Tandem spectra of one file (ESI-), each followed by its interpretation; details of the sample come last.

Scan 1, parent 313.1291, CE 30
59.014 100 C2H3O2-
87.009 47 C3H3O3-
91.022 71
95.036 23 C2H7O4-
226.949 25
231.088 29 C10H15O6- (loss of C5H6O)
313.128 33 precursor
Assignment: Composition C15H21O7-; not identified further. Another ion of the same compound would help confirm this. Estimated probability 0.96. RT 18.4 min.

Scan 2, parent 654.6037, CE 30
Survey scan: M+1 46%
225.223 3
307.299 4
350.343 18 C23H44NO-
366.340 4
546.557 6
562.557 9 C37H72NO2- (loss of C3H8O3)
594.583 100 C38H76NO3- (loss of C2H4O2)
595.585 10
Assignment: Likely formula C38H77NO3 ([M+CH3COO]-, ion C40H80NO5-). Likely class: Sphingolipids. Estimated probability 0.96. RT 17.6 min.

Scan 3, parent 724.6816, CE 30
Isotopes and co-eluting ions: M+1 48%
377.379 6 C26H49O-
395.389 4
420.421 20 C28H54NO-
436.415 4
616.642 7
632.635 9 C42H82NO2- (loss of C3H8O3)
664.662 100 C43H86NO3- (loss of C2H4O2)
665.666 15
Assignment: [M+CH3COO]- of Cer 43:0;O2, C43H87NO3. Estimated probability 1.00. RT 19.8 min.

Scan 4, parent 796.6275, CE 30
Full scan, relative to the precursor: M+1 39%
87.009 16 C3H3O3-
112.985 100 C2F3O2-
145.050 19 C6H9O4-
158.048 13 C3H9FNO5-
174.995 15
574.716 16
600.326 17
790.061 16
Assignment: Composition C44H85F3NO7-; not identified further. Another ion of the same compound would help confirm this. Estimated probability 0.96. RT 18.4 min.

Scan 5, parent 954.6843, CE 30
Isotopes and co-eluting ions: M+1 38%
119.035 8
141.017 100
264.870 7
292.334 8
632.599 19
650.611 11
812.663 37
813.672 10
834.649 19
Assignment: Not annotated. RT 17.2 min.

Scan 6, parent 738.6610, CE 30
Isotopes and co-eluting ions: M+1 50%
254.249 4 C16H32NO-
365.378 5 C25H49O-
411.384 3
436.416 7 C28H54NO2-
452.411 3
630.620 5 C42H80NO2- (loss of C3H8O4)
678.641 100 C43H84NO4- (loss of C2H4O2)
679.644 13
Assignment: Composition C45H88NO6-; not identified further. Estimated probability 0.99. RT 19.2 min.

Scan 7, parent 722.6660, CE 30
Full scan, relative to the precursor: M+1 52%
269.249 22 C17H33O2-
281.248 23 C18H33O2-
365.379 33 C25H49O-
410.400 21 C26H52NO2-
411.384 100 C26H51O3-
421.422 12
436.415 12 C28H54NO2-
454.426 65 C28H56NO3-
466.427 52 C29H56NO3-
664.652 59
Assignment: [M-H]- of Cer 45:1;O4, C45H89NO5. Estimated probability 0.90. RT 19.5 min.

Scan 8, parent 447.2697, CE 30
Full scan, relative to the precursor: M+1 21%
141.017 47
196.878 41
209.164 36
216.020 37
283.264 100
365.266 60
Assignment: No annotation. RT 22.4 min.

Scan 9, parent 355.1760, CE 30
59.014 100 C2H3O2-
129.074 47
335.947 49
Assignment: Composition C18H27O7-; not identified further. Another ion of the same compound would help confirm this. Estimated probability 0.94. RT 19.5 min.

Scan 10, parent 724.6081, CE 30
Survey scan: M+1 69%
87.009 100 C3H3O3-
88.004 24 C2H2NO3-
117.019 19 C4H5O4-
117.056 20 C5H9O3-
273.101 20
354.285 17
563.519 18 C40H67O- (loss of C3H15NO6)
Assignment: Formula C41H79NO5 ([M+CH3COO]-), rings plus double bonds: 3. No structure assigned. RT 17.8 min.

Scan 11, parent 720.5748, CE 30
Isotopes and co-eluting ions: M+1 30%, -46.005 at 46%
83.025 19
112.985 100 C2F3O2-
Assignment: Composition C41H77F3NO5-; not identified further. Another ion of the same compound would help confirm this. Estimated probability 0.96. RT 17.8 min.

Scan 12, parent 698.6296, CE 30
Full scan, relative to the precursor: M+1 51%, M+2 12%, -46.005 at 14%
286.275 4
394.370 4
638.611 100 C40H80NO4- (loss of C2H4O2)
639.614 13
Assignment: Composition C42H84NO6-; not identified further. Estimated probability 1.00. RT 18.2 min.

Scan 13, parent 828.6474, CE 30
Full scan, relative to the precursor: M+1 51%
148.953 13 C2NO5P-•
267.234 5 C17H31O2-
281.248 100 C18H33O2-
282.252 6
309.281 12
339.328 7
367.357 29 C24H47O2-
564.402 5 C29H59NO7P-
828.648 10 precursor
Assignment: Likely formula C47H92NO8P ([M-H]-, ion C47H91NO8P-). Estimated probability 0.97. RT 19.0 min.

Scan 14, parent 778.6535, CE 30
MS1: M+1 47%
141.017 100 C4H6NaO4-
221.999 54
267.865 53
337.756 63
389.255 74 C20H37O7-
Assignment: Composition C45H89NNaO7-; not identified further. Another ion of the same compound would help confirm this. Estimated probability 0.90. RT 19.1 min.

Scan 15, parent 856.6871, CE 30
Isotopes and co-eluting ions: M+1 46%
101.025 29 C4H5O3-
105.964 10
113.025 25 C5H5O3-
119.035 32 C4H7O4-
143.072 15 C7H11O3-
392.392 19
626.386 11
634.615 100 C41H80NO3-
796.492 15
796.668 39 C47H90NO8- (loss of C2H4O2)
Assignment: Likely formula C47H91NO8 ([M+CH3COO]-, ion C49H94NO10-). Estimated probability 0.95. RT 17.7 min.

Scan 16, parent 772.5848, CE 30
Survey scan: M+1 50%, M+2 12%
140.012 8 C2H7NO4P-
253.218 6 C16H29O2-
267.233 100 C17H31O2-
281.249 19 C18H33O2-
295.264 92 C19H35O2-
296.267 6
297.280 31 C19H37O2-
311.295 7 C20H39O2-
325.311 33 C21H41O2-
772.586 24 precursor
Assignment: Level 3: PE 38:1 | C43H84NO8P | [M-H]-. RT 17.3 min.

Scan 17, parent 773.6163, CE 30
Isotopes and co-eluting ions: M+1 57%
85.958 5
140.012 83 C2H7NO4P-
773.618 100 precursor
Assignment: Likely formula C43H87N2O7P ([M-H]-, ion C43H86N2O7P-). Estimated probability 0.92. RT 17.0 min.

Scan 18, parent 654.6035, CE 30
241.219 6
253.218 4 C16H29O2-
270.244 5 C16H32NO2-
323.332 6 C22H43O-
368.353 6 C23H46NO2-
369.338 27 C23H45O3-
412.380 17 C25H50NO3-
424.377 12
636.595 4 C40H78NO4- (loss of H2O)
654.604 100 precursor
Assignment: Likely formula C40H81NO5 ([M-H]-, ion C40H80NO5-). Estimated probability 0.98. RT 17.1 min.

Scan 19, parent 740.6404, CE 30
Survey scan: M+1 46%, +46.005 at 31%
87.009 11 C3H3O3-
88.004 32 C2H2NO3-
88.988 5 C2HO4-
89.024 100 C3H5O3-
311.062 4
650.610 13 C41H80NO4- (loss of C3H6O3)
Assignment: Ion formula probably C44H86NO7-. Another ion of the same compound would help confirm this. Estimated probability 0.64. RT 18.3 min.

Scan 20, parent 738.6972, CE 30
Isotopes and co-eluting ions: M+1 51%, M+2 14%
391.394 5 C27H51O-
409.407 4
411.384 5 C26H51O3-
434.437 23 C29H56NO-
450.430 5
630.659 7
646.651 9 C43H84NO2- (loss of C3H8O3)
678.677 100 C44H88NO3- (loss of C2H4O2)
679.680 18
738.697 18 precursor
Assignment: Composition C46H92NO5-; not identified further. Estimated probability 1.00. RT 19.9 min.

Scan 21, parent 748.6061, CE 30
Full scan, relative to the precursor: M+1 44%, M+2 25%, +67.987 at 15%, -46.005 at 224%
83.025 25
105.921 4
112.985 100 C2F3O2-
392.312 4
578.920 4
Assignment: Composition C43H81F3NO5-; not identified further. Another ion of the same compound would help confirm this. Estimated probability 0.97. RT 18.8 min.

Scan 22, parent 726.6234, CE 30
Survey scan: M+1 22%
103.003 18 C3H3O4-
103.040 23 C4H7O3-
255.233 26 C16H31O2-
283.264 25 C18H35O2-
622.578 6 C39H76NO4- (loss of C4H8O3)
666.605 20 C41H80NO5- (loss of C2H4O2)
682.611 5
683.609 19
684.614 100 C41H82NO6- (loss of C2H2O)
726.624 98 precursor
Assignment: Level 4: C43H84NO7-. RT 17.2 min.

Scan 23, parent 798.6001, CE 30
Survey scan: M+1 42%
269.248 30 C17H33O2-
281.249 100 C18H33O2-
309.281 24
337.312 30
798.602 9 precursor
Assignment: Likely formula C45H86NO8P ([M-H]-, ion C45H85NO8P-). Estimated probability 0.98. RT 17.1 min.

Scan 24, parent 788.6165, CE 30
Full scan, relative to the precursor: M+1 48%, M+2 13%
241.217 16 C15H29O2-
269.249 100 C17H33O2-
339.324 32
495.181 7
567.704 8
788.618 19 precursor
Assignment: [M-H]- of PE 39:0, C44H88NO8P. Estimated probability 0.99. RT 18.5 min.

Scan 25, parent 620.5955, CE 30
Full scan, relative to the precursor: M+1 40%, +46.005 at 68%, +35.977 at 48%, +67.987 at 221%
223.207 28 C15H27O-
249.222 20 C17H29O-
335.332 23 C23H43O-
352.358 22 C23H46NO-
353.341 13 C23H45O2-
378.374 91 C25H48NO-
394.369 16 C25H48NO2-
588.573 15 C39H74NO2- (loss of CH4O)
590.589 21 C39H76NO2- (loss of CH2O)
620.599 100 precursor
Assignment: Composition C40H78NO3-; not identified further. Estimated probability 0.98. RT 18.3 min.

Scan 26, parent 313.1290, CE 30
54.932 18
59.014 100 C2H3O2-
87.009 32 C3H3O3-
91.022 43
122.079 22
313.127 33 precursor
Assignment: Composition C15H21O7-; not identified further. Another ion of the same compound would help confirm this. Estimated probability 0.91. RT 17.0 min.

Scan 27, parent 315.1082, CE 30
59.014 100 C2H3O2-
87.009 19 C3H3O3-
151.177 18
153.074 17
167.802 16
Assignment: Composition C14H19O8-; not identified further. Estimated probability 0.90. RT 27.3 min.

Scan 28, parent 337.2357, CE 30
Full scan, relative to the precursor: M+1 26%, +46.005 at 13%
52.022 12
55.083 12
153.881 13
255.233 100 C16H31O2- (loss of C2H3NaO2)
321.961 16
Assignment: Composition C18H34NaO4-; not identified further. Another ion of the same compound would help confirm this. Estimated probability 0.91. RT 21.7 min.

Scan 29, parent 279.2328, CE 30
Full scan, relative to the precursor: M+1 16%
57.034 1 C3H5O-
59.014 4 C2H3O2-
61.988 2
73.029 1 C3H5O2-
97.066 1 C6H9O- (loss of C12H22O)
111.045 1 C6H7O2- (loss of C12H24)
121.029 4
153.092 1 C9H13O2- (loss of C9H18)
197.083 1
279.233 100 precursor
Assignment: Composition C18H31O2-; not identified further. Estimated probability 0.98. RT 26.9 min.

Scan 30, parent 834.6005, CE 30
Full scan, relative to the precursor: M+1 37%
168.043 18 C4H11NO4P-
175.226 17
257.229 23
281.249 37 C18H33O2-
301.218 100 C20H29O2-
353.344 74
360.692 16
550.387 16 C28H57NO7P-
564.368 16 C28H55NO8P-
834.606 23 precursor
Assignment: Likely formula C48H86NO8P ([M-H]-, ion C48H85NO8P-). Likely class: Glycerophospholipids. Estimated probability 0.97. RT 17.2 min.

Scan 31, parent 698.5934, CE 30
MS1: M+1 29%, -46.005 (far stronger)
75.009 100 C2H3O3-
133.025 3
154.011 3
245.059 4
298.000 4
333.067 4
396.349 5 C24H46NO3-
622.576 10 C39H76NO4- (loss of C2H4O3)
Assignment: Ion formula probably C41H80NO7-. Estimated probability 0.52. RT 17.2 min.

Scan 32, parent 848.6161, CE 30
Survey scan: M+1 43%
140.011 13 C2H7NO4P-
168.044 31
193.041 14
257.227 20 C19H29-
281.247 23
301.217 100 C20H29O2-
355.094 11
361.131 18
367.359 56
727.802 12
Assignment: Level 3: PE 20:5_24:0 | C49H88NO8P | [M-H]-. RT 17.7 min.

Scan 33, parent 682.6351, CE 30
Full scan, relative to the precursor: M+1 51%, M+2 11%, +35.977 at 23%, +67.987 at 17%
241.217 5 C15H29O2-
253.217 5 C16H29O2-
270.245 3 C16H32NO2-
351.363 9 C24H47O-
396.385 6 C25H50NO2-
397.369 26 C25H49O3-
422.399 3
440.411 16 C27H54NO3-
452.411 13 C28H54NO3-
682.635 100 precursor
Assignment: Composition C42H84NO5-; not identified further. Estimated probability 1.00. RT 18.2 min.

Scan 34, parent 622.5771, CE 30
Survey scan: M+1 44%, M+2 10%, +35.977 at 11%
254.249 8 C16H32NO-
309.316 11 C21H41O-
337.311 5 C22H41O2-
354.337 4 C22H44NO2-
355.321 7 C22H43O3-
380.353 15 C24H46NO2-
396.348 7 C24H46NO3-
574.557 10 C38H72NO2- (loss of CH4O2)
604.567 5 C39H74NO3- (loss of H2O)
622.577 100 precursor
Assignment: Composition C39H76NO4-; not identified further. Estimated probability 1.00. RT 17.2 min.

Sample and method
Sample origin: Caenorhabditis elegans
Instrument: Thermo Orbitrap ID-X Tribrid
Preparation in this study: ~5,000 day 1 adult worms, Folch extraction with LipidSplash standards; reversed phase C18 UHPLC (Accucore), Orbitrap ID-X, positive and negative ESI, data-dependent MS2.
Time: day 1 adult
Genotype: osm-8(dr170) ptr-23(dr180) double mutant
Medium: NGM plates with OP50, 51 mM NaCl
Material: whole worms (day 1 adults)
Method: negative mode lipidomics, C18
Data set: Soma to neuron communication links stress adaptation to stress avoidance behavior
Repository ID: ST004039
